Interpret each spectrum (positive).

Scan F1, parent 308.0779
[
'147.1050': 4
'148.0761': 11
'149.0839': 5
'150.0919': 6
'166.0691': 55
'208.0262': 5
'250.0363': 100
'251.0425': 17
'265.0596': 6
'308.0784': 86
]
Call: Fragment formulas: 250.0363 C12H12NOS2+, 166.0691 C9H12NS+, 150.0919 C9H12NO+, 148.0761 C9H10NO+. Tentative composition C15H18NO2S2+. Confidence 0.66. It comes off at 19.7 min.

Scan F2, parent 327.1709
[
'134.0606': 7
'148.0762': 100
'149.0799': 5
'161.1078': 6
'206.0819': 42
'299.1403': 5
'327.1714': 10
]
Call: Main product ions: 206.0819 C11H12NO3+, 161.1078 C10H13N2+, 148.0762 C9H10NO+, 134.0606 C8H8NO+. C19H23N2O3+; most likely C19H22N2O3 as [M+H]+. No structure assigned. Class: Benzene and substituted derivatives. Confidence 0.99. It comes off at 19.7 min.

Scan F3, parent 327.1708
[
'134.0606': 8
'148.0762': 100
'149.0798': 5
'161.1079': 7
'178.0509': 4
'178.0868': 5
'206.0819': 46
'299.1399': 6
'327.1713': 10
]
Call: Fragments: 206.0819 C11H12NO3+, 148.0762 C9H10NO+. C19H23N2O3+; most likely C19H22N2O3 as [M+H]+. No structure assigned. Class: Benzene and substituted derivatives. Confidence 0.99. It comes off at 19.7 min.

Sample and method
Source given for the study: environmental samples
Material: fracking fluid
Method: hydroxyl derivatization
Dataset: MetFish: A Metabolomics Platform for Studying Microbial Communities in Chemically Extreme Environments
